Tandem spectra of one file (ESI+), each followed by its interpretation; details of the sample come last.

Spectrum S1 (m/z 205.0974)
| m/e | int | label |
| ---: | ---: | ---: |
| 205.0977 | 11 | precursor |
| 189.0740 | 12 |  |
| 188.0710 | 100 | C11H10NO2+ (loss of NH3) |
| 170.0601 | 9 | C11H8NO+ (loss of H2O + NH3) |
| 159.0915 | 6 | C10H11N2+ (loss of CH2O2) |
| 146.0600 | 33 | C9H8NO+ (loss of C2H5NO) |
| 144.0810 | 10 | C10H10N+ (loss of CH3NO2) |
| 143.0734 | 4 |  |
| 132.0811 | 4 | C9H10N+ (loss of C2H3NO2) |
| 118.0641 | 11 |  |
Annotation?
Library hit: Tryptophan; C11H12N2O2; [M+H]+; NC(Cc1c[nH]c2ccccc12)C(=O)O. Ambiguous: O=C(O)CNCc1c[nH]c2ccccc12 fits too. tR 102 s.

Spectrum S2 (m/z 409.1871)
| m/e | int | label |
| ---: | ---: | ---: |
| 235.1261 | 6 |  |
| 206.0996 | 6 |  |
| 205.0976 | 82 | C11H13N2O2+ |
| 189.0730 | 5 |  |
| 188.0711 | 100 | C11H10NO2+ |
| 174.1100 | 8 |  |
| 146.0593 | 29 |  |
| 144.0833 | 7 |  |
| 113.0953 | 13 |  |
| 95.0858 | 7 | C7H11+ |
What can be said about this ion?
Composition C22H25N4O4+; not identified further. Likely class: Indoles and derivatives. tR 121 s.

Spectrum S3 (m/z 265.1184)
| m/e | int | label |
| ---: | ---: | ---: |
| 265.1151 | 6 |  |
| 248.0892 | 6 |  |
| 147.0772 | 15 | C5H11N2O3+ (piece *NC(CCC(N)=O)C(=O)O) |
| 136.0770 | 20 |  |
| 131.0543 | 4 |  |
| 130.0499 | 100 | C5H8NO3+ (piece *C(CCC(N)=O)C(=O)O) |
| 129.0653 | 9 | C5H9N2O2+ (loss of C8H8O2) |
| 91.0551 | 13 | C7H7+ benzyl/tropylium |
| 84.0444 | 12 | C4H6NO+ (loss of C9H11NO3) |
| 83.0600 | 6 | C4H7N2+ (loss of C9H10O4) |
Identity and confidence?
Putatively Phenylacetylglutamine (C13H16N2O4, [M+H]+): NC(=O)CCC(NC(=O)Cc1ccccc1)C(=O)O. tR 132 s.

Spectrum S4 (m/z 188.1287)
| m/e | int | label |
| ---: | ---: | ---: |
| 171.1200 | 6 |  |
| 170.1176 | 100 | C9H16NO2+ (loss of H2O) |
| 153.0911 | 10 | C9H13O2+ (loss of H2O + NH3) |
| 152.1073 | 9 | C9H14NO+ (loss of 2 H2O) |
| 142.1251 | 7 |  |
| 135.0812 | 8 | C9H11O+ (loss of 2 H2O + NH3) |
| 125.0963 | 19 | C8H13O+ (loss of CH5NO2) |
| 107.0834 | 5 |  |
| 97.1016 | 8 | C7H13+ (loss of C2H5NO3) |
| 83.0857 | 4 | C6H11+ (loss of C3H7NO3) |
Which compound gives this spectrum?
Ion C9H18NO3+, likely [M+H]+ of C9H17NO3; structure open. tR 181 s.
Ranked candidates for C9H17NO3 [M+H]+: 9-amino-9-oxononanoic acid, NC(=O)CCCCCCCC(=O)O (0.32); 8-amino-7-oxononanoic acid, CC(N)C(=O)CCCCCC(=O)O (0.07); 8-amino-2-methyl-8-oxooctanoic acid, CC(CCCCCC(N)=O)C(=O)O (0.05); not listed (0.56)

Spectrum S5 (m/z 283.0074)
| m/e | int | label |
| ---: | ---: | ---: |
| 283.0096 | 8 | precursor |
| 267.9795 | 54 |  |
| 266.9863 | 18 |  |
| 265.9812 | 100 | C11H9BrNO2+ (loss of NH3) |
| 225.9680 | 26 |  |
| 223.9707 | 42 | C9H7BrNO+ (loss of C2H5NO) |
| 169.0533 | 10 | C11H7NO+• |
| 145.0505 | 7 |  |
| 143.0727 | 24 | C10H9N+• |
| 117.0578 | 26 | C8H7N+• |
Which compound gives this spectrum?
Ion C11H12BrN2O2+, likely [M+H]+ of C11H11BrN2O2; structure open. Likely class: Indoles and derivatives. tR 186 s.
Ranked candidates for C11H11BrN2O2 [M+H]+: 2-amino-3-(6-bromo-1H-indol-3-yl)propanoic acid, NC(Cc1c[nH]c2cc(Br)ccc12)C(=O)O (0.28); 5-Bromo-tryptophan, NC(Cc1c[nH]c2ccc(Br)cc12)C(=O)O (0.23); not listed (0.49)

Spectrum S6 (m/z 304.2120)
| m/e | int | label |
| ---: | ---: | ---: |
| 304.2141 | 100 | precursor |
| 283.0477 | 10 |  |
| 145.0459 | 9 |  |
| 144.1031 | 15 |  |
| 143.1040 | 12 |  |
| 130.0484 | 8 |  |
| 123.1215 | 8 |  |
| 121.0974 | 8 |  |
| 103.0381 | 9 |  |
| 85.0294 | 28 | C4H5O2+ |
What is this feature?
[M+H]+ of CAR 8:0;O, C15H29NO5 (rule-based lipid annotation). The places of the oxygens and of any double bond are not determined. tR 203 s.

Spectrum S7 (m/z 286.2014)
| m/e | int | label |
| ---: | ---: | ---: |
| 286.2021 | 100 | precursor |
| 228.1312 | 1 |  |
| 227.1292 | 14 |  |
| 144.1021 | 2 | C7H14NO2+ (loss of C8H14O2) |
| 125.0974 | 2 |  |
| 97.1033 | 2 |  |
| 86.0337 | 2 |  |
| 85.0284 | 45 | C4H5O2+ |
Which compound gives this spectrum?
Composition C15H28NO4+; not identified further. Likely class: Fatty Acyls. tR 232 s.

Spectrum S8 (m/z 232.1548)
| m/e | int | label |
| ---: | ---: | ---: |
| 214.1463 | 52 |  |
| 174.0506 | 16 |  |
| 147.1015 | 62 | C7H15O3+ (loss of C4H7NO) |
| 139.0762 | 19 | C8H11O2+ (loss of C3H11NO2) |
| 129.0915 | 100 | C7H13O2+ (loss of C4H9NO2) |
| 129.0647 | 20 |  |
| 119.1047 | 37 |  |
| 104.0706 | 27 | C4H10NO2+ (loss of C7H12O2) |
| 101.0956 | 80 | C6H13O+ (loss of C5H9NO3) |
| 83.0863 | 91 | C6H11+ (loss of C5H11NO4) |
Which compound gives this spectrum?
Composition C11H22NO4+; not identified further. tR 299 s.

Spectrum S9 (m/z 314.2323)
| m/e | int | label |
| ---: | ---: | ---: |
| 314.2336 | 100 | precursor |
| 297.1246 | 8 |  |
| 255.1574 | 25 |  |
| 255.1195 | 6 |  |
| 224.0363 | 4 |  |
| 184.1320 | 4 |  |
| 171.1383 | 6 | C10H19O2+ (loss of C7H13NO2) |
| 157.0472 | 13 |  |
| 153.1267 | 6 | C10H17O+ (loss of C7H15NO3) |
| 85.0285 | 70 | C4H5O2+ |
What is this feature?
Composition C17H32NO4+; not identified further. tR 302 s.

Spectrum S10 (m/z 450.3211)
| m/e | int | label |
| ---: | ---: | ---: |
| 432.3096 | 8 |  |
| 415.3052 | 27 |  |
| 414.3008 | 100 | C26H40NO3+ (loss of 2 H2O) |
| 340.2707 | 4 |  |
| 339.2693 | 15 | C24H35O+ (loss of C2H9NO4) |
| 321.2582 | 6 | C24H33+ (loss of C2H11NO5) |
| 215.1812 | 7 |  |
| 201.1634 | 6 | C15H21+ |
| 175.1496 | 5 |  |
| 76.0374 | 4 |  |
Which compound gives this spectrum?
Glycoursodeoxycholic acid, CC(CCC(=O)NCC(=O)O)C1CCC2C3C(O)CC4CC(O)CCC4(C)C3CCC12C or a close isomer (C26H43NO5, [M+H]+). Likely class: Steroids and steroid derivatives. tR 334 s.

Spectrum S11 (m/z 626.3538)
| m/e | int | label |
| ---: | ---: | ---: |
| 590.3337 | 6 | C32H48NO9+ (loss of 2 H2O) |
| 451.3273 | 9 |  |
| 450.3211 | 41 | C26H44NO5+ (loss of C6H8O6) |
| 433.3151 | 27 |  |
| 432.3117 | 90 | C26H42NO4+ (loss of C6H10O7) |
| 415.3044 | 34 |  |
| 414.3009 | 100 | C26H40NO3+ |
| 339.2684 | 17 | C24H35O+ |
| 321.2591 | 9 | C24H33+ |
| 215.1805 | 7 | C16H23+ |
Which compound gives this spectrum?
Ion C32H52NO11+, likely [M+H]+ of C32H51NO11; structure open. tR 336 s.
Ranked candidates for C32H51NO11 [M+H]+: Glycochenodeoxycholic acid 3-glucuronide, CC(CCC(=O)NCC(=O)O)C1CCC2C3C(O)CC4CC(OC5OC(C(=O)O)C(O)C(O)C5O)CCC4(C)C3CCC12C (0.14); CC(CCC(=O)NCC(=O)O)C1CCC2C3CCC4CC(OC5OC(C(=O)O)C(O)C(O)C5O)CCC4(C)C3CC(O)C12C (in silico) (0.08); not listed (0.78)

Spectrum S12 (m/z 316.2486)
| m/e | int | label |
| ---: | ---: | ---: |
| 316.2491 | 100 | precursor |
| 258.1781 | 1 |  |
| 257.1753 | 11 | C14H25O4+ (loss of C3H9N) |
| 155.1439 | 2 | C10H19O+ (loss of C7H15NO3) |
| 144.1026 | 2 | C7H14NO2+ (loss of C10H20O2) |
| 86.0318 | 1 |  |
| 85.0284 | 36 | C4H5O2+ |
Which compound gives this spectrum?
CAR 10:0, C17H33NO4, [M+H]+; acylcarnitine by its class-specific fragments. Branching and the place of the chain on the backbone are not determined. tR 338 s.

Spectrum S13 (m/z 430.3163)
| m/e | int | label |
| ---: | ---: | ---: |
| 430.3167 | 100 | precursor |
| 353.2398 | 3 |  |
| 325.2418 | 3 |  |
| 287.2207 | 7 |  |
| 223.2069 | 5 | C15H27O+ |
| 205.1969 | 4 |  |
| 144.1024 | 4 | C7H14NO2+ |
| 139.1109 | 4 |  |
| 95.0848 | 3 | C7H11+ |
| 85.0287 | 22 | C4H5O2+ |
What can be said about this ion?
Fragments are those of a acylcarnitine. Mass fits CAR 16:1;O2, C23H43NO6, as [M+H]+. tR 361 s.

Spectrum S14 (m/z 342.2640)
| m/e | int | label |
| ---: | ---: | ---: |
| 342.2639 | 100 | precursor |
| 338.8577 | 2 |  |
| 283.1930 | 4 |  |
| 241.2369 | 11 |  |
| 240.2332 | 56 | C15H30NO+ (loss of C4H6O3) |
| 181.1612 | 2 |  |
| 144.1008 | 3 |  |
| 139.1115 | 2 | C9H15O+ |
| 95.0875 | 2 |  |
| 85.0285 | 44 | C4H5O2+ |
Which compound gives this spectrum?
Composition C19H36NO4+; not identified further. Likely class: Fatty Acyls. tR 362 s.

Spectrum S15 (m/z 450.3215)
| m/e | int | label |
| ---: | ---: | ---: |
| 433.3150 | 5 |  |
| 432.3138 | 23 |  |
| 415.3045 | 26 |  |
| 414.3009 | 100 | C26H40NO3+ (loss of 2 H2O) |
| 339.2698 | 12 | C24H35O+ (loss of C2H9NO4) |
| 321.2587 | 7 | C24H33+ (loss of C2H11NO5) |
| 215.1806 | 5 | C16H23+ |
| 201.1635 | 6 | C15H21+ |
| 175.1482 | 4 | C13H19+ |
| 161.1323 | 7 | C12H17+ |
What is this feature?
[M+H]+, C26H43NO5, CC(CCC(=O)NCC(=O)O)C1CCC2C3C(O)CC4CC(O)CCC4(C)C3CCC12C, Glycoursodeoxycholic acid [level 2]. tR 373 s.

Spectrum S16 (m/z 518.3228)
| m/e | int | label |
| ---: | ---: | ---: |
| 518.3216 | 100 | precursor |
| 490.2959 | 20 |  |
| 480.2838 | 21 |  |
| 477.2497 | 30 |  |
| 431.2739 | 22 |  |
| 317.1958 | 25 |  |
| 277.2506 | 18 |  |
| 195.1390 | 17 | C12H19O2+ |
| 184.0735 | 74 | C5H15NO4P+ |
| 166.0552 | 17 |  |
Best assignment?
Level 3: LPC 18:3 | C26H48NO7P | [M+H]+. Double-bond position and branching are not determined. tR 374 s.

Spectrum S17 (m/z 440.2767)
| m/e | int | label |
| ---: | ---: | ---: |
| 440.2757 | 88 | precursor |
| 438.2964 | 7 |  |
| 422.2709 | 8 |  |
| 257.2120 | 10 | C15H29O3+ (loss of C5H14NO4P) |
| 184.0739 | 100 | C5H15NO4P+ |
| 124.9994 | 5 | C2H6O4P+ |
| 105.1103 | 6 |  |
| 104.1073 | 48 | C5H14NO+ |
| 97.1005 | 3 |  |
| 86.0961 | 7 | C5H12N+ |
Best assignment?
lysophosphatidylcholine; LPC 12:0; C20H42NO7P; [M+H]+. Branching and the place of the chain on the backbone are not determined. tR 375 s.

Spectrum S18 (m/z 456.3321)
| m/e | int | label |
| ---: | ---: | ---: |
| 456.3333 | 100 | precursor |
| 379.2454 | 2 |  |
| 361.2358 | 2 |  |
| 277.2176 | 10 | C18H29O2+ (loss of C7H17NO4) |
| 195.1409 | 2 |  |
| 144.1030 | 2 | C7H14NO2+ |
| 135.1179 | 5 | C10H15+ |
| 121.1009 | 6 | C9H13+ |
| 95.0849 | 2 | C7H11+ |
| 85.0284 | 18 | C4H5O2+ |
Annotation?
[M+H]+ of CAR 18:2;O2, C25H45NO6 (rule-based lipid annotation). The places of the oxygens and of any double bond are not determined. tR 382 s.

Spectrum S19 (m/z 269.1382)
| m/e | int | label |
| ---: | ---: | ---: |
| 252.1339 | 5 |  |
| 251.1277 | 27 | C14H19O4+ (loss of H2O) |
| 210.1214 | 16 |  |
| 209.1178 | 100 | C12H17O3+ (loss of C2H4O2) |
| 153.0548 | 9 | C8H9O3+ (loss of C6H12O2) |
| 139.0381 | 4 |  |
| 135.0455 | 3 |  |
Identity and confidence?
Composition C14H21O5+; not identified further. tR 384 s.

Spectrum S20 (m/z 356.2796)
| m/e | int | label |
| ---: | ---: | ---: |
| 356.2801 | 100 | precursor |
| 298.1195 | 2 |  |
| 297.2062 | 12 | C17H29O4+ (loss of C3H9N) |
| 212.0017 | 3 |  |
| 177.1744 | 2 |  |
| 144.0987 | 5 |  |
| 121.1017 | 2 | C9H13+ |
| 113.0960 | 2 | C7H13O+ |
| 86.0312 | 4 |  |
| 85.0281 | 41 | C4H5O2+ |
What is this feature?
Composition C20H38NO4+; not identified further. tR 391 s.

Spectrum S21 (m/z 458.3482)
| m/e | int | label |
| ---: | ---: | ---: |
| 458.3481 | 100 | precursor |
| 353.2707 | 2 | C24H35NO+• |
| 315.2511 | 6 |  |
| 279.2334 | 2 |  |
| 251.2362 | 2 |  |
| 233.2264 | 3 | C17H29+ |
| 195.1739 | 2 | C13H23O+ |
| 144.1022 | 2 | C7H14NO2+ |
| 86.0304 | 1 |  |
| 85.0285 | 13 | C4H5O2+ |
Best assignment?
acylcarnitine; CAR 18:1;O2; C25H47NO6; [M+H]+. The places of the oxygens and of any double bond are not determined. tR 403 s.

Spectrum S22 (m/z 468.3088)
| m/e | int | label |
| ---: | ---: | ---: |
| 468.3096 | 100 | precursor |
| 450.2990 | 7 | C22H45NO6P+ (loss of H2O) |
| 285.2430 | 3 | C17H33O3+ (loss of C5H14NO4P) |
| 258.1134 | 2 |  |
| 185.0777 | 3 |  |
| 184.0737 | 58 | C5H15NO4P+ |
| 124.9993 | 6 | C2H6O4P+ |
| 105.1110 | 2 |  |
| 104.1070 | 32 | C5H14NO+ |
| 86.0964 | 4 | C5H12N+ |
Annotation?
Fragments are those of a lysophosphatidylcholine. Mass fits LPC 14:0, C22H46NO7P, as [M+H]+. tR 427 s.

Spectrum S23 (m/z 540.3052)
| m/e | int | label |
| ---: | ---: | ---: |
| 540.3063 | 100 | precursor |
| 537.8006 | 15 |  |
| 537.2931 | 7 |  |
| 482.2400 | 14 | C23H40NaO7P+• |
| 481.2325 | 49 | C23H39NaO7P+ (loss of C3H9N) |
| 184.0728 | 99 |  |
| 146.9814 | 17 | C2H5NaO4P+ |
| 124.9974 | 8 |  |
| 104.1064 | 73 | C5H14NO+ |
| 86.0965 | 12 | C5H12N+ |
What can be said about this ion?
Composition C26H48NNaO7P+; not identified further. tR 433 s.

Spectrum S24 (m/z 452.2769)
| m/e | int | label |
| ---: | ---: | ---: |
| 452.2772 | 54 | precursor |
| 434.2677 | 41 | C21H41NO6P+ (loss of H2O) |
| 391.2234 | 9 | C19H36O6P+ (loss of C2H7NO) |
| 312.2659 | 18 |  |
| 311.2573 | 100 | C19H35O3+ (loss of C2H8NO4P) |
| 280.2613 | 10 |  |
| 237.2251 | 10 |  |
| 184.0752 | 18 | C12H10NO+ |
| 155.0109 | 9 | C3H8O5P+ |
| 104.1075 | 37 | C5H14NO+ |
What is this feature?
Composition C21H43NO7P+; not identified further. tR 436 s.

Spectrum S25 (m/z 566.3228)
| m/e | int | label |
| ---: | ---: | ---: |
| 566.3218 | 39 |  |
| 563.8129 | 5 |  |
| 563.3130 | 6 |  |
| 508.2555 | 4 |  |
| 507.2476 | 11 | C25H41NaO7P+ (loss of C3H9N) |
| 185.0761 | 5 |  |
| 184.0738 | 100 |  |
| 146.9823 | 13 | C2H5NaO4P+ |
| 124.9997 | 6 |  |
| 86.0966 | 6 | C5H12N+ |
What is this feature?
Composition C28H50NNaO7P+; not identified further. tR 452 s.

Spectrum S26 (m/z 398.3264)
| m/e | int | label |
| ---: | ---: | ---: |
| 398.3272 | 100 | precursor |
| 379.3131 | 3 |  |
| 339.2569 | 2 |  |
| 325.2102 | 1 |  |
| 219.2047 | 2 |  |
| 213.1190 | 2 |  |
| 184.0744 | 2 |  |
| 135.1151 | 3 |  |
| 86.0327 | 2 |  |
| 85.0282 | 37 | C4H5O2+ |
Best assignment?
Composition C23H44NO4+; not identified further. Likely class: Fatty Acyls. tR 462 s.

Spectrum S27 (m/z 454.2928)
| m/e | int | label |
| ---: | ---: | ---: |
| 454.2936 | 33 | precursor |
| 437.2850 | 4 |  |
| 436.2837 | 21 | C21H43NO6P+ (loss of H2O) |
| 393.2379 | 7 |  |
| 315.2813 | 3 |  |
| 314.2783 | 19 |  |
| 313.2748 | 100 | C19H37O3+ (loss of C2H8NO4P) |
| 282.2802 | 14 | C18H36NO+ (loss of C3H9O6P) |
| 216.0622 | 5 |  |
| 155.0112 | 4 |  |
Annotation?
[M+H]+ of LPE 16:0, C21H44NO7P (rule-based lipid annotation). tR 469 s.

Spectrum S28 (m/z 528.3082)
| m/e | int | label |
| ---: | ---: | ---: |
| 528.3093 | 76 | precursor |
| 511.2926 | 6 |  |
| 510.2988 | 28 | C27H45NO6P+ (loss of H2O) |
| 388.2943 | 30 |  |
| 387.2904 | 100 | C25H39O3+ (loss of C2H8NO4P) |
| 356.2931 | 13 |  |
| 216.0643 | 9 | C5H15NO6P+ |
| 173.0194 | 7 |  |
| 129.0703 | 7 | C10H9+ |
| 95.0857 | 8 | C7H11+ |
What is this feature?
Fragments are those of a lysophosphatidylethanolamine. Mass fits LPE 22:5, C27H46NO7P, as [M+H]+. tR 469 s.

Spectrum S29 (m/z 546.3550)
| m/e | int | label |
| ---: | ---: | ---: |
| 546.3558 | 34 | precursor |
| 544.3394 | 5 |  |
| 185.0764 | 7 |  |
| 184.0735 | 100 | C5H15NO4P+ |
| 125.0000 | 6 | C2H6O4P+ |
| 104.1069 | 2 |  |
Which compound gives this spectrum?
Lipid: LPC 20:3 (C28H52NO7P, [M+H]+). The chain is known only by its carbons and double bonds. tR 470 s.

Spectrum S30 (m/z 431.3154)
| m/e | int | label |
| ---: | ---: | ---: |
| 431.3160 | 100 | precursor |
| 413.3053 | 24 | C27H41O3+ (loss of H2O) |
| 396.2974 | 9 |  |
| 395.2935 | 29 | C27H39O2+ (loss of 2 H2O) |
| 377.2850 | 7 | C27H37O+ (loss of 3 H2O) |
| 367.3025 | 12 |  |
| 269.1871 | 7 |  |
| 184.0743 | 6 |  |
| 177.1275 | 10 | C12H17O+ |
| 97.0645 | 15 | C6H9O+ |
What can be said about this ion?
[M+H]+ of C27H42O4; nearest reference CC(CCCC(C)C1CCC2C3C(O)CC4=CC(=O)CCC4(C)C3CCC12C)C(=O)O, or a close isomer. tR 471 s.

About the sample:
Sample origin: Homo sapiens
Mass spectrometer: maXis 4G
Preparation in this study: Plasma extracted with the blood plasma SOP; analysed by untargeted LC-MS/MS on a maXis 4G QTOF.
Clinical group: healthy
Material: blood plasma
Title: Nobel twin study blood plasma
